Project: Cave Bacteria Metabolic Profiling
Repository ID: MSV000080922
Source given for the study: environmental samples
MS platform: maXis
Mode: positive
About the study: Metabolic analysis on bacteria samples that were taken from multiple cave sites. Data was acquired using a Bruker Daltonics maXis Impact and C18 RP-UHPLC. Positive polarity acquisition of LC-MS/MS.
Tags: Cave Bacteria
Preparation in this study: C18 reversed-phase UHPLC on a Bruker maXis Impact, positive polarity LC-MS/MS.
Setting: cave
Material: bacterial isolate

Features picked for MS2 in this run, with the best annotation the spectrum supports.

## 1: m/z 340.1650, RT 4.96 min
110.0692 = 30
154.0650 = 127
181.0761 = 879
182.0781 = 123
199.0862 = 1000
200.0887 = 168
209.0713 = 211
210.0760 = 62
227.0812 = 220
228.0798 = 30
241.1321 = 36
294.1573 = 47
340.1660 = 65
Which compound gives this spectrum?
Likely formula C19H21N3O3 ([M+H]+, ion C19H22N3O3+). Class: Harmala alkaloids.
Ranked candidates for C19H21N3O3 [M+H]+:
- CCC(C)C(NC(=O)c1cc2c([nH]c3ccccc32)c(C)n1)C(=O)O 0.34
- Cc1nc(C(=O)NC(CC(C)C)C(=O)O)cc2c1[nH]c1ccccc12 0.23
- not listed 0.43

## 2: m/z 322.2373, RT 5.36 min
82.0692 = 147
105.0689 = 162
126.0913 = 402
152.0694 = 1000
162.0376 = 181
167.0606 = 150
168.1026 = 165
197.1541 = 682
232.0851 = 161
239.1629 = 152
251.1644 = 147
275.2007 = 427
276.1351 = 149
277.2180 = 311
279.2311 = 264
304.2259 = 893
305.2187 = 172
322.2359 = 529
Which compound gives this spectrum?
Best ion formula, uncertain: C19H32NO3+.

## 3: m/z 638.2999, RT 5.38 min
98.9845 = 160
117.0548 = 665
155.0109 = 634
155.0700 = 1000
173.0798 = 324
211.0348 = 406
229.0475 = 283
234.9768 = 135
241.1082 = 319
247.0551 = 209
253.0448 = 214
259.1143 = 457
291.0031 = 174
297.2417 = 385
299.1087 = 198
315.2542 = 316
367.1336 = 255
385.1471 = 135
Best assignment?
Composition C28H48NO15+; not identified further. Class: Carboxylic acids and derivatives. Another ion of the same compound would help confirm this.

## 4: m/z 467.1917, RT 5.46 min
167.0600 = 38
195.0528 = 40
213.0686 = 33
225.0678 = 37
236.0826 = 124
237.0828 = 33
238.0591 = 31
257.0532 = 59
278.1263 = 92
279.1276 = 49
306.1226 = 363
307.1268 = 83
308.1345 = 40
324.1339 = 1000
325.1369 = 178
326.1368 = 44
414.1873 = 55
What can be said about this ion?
Likely formula C24H26N4O6 ([M+H]+, ion C24H27N4O6+). Class: Carboxylic acids and derivatives.
Ranked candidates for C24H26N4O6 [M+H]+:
- CC(C)CC(NC(=O)c1nc(C(=O)O)cc2c1[nH]c1ccccc12)C(=O)N1CCCC1C(=O)O (in silico) 0.12
- not listed 0.88

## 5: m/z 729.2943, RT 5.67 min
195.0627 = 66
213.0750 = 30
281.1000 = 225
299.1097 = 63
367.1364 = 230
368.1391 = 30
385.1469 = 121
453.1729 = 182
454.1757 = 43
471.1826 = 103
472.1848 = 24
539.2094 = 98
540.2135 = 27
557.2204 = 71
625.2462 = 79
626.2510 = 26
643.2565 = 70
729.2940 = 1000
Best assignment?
Likely formula C32H50O17 ([M+Na]+, ion C32H50NaO17+).
Ranked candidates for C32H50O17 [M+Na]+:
- CC(O)CC(=O)OC(C)CC(=O)OC(C)CC(=O)OC(C)CC(=O)OC(C)CC(=O)OC(C)CC(=O)OC(C)CC(=O)OC(C)CC(=O)O (in silico) 0.23
- not listed 0.77
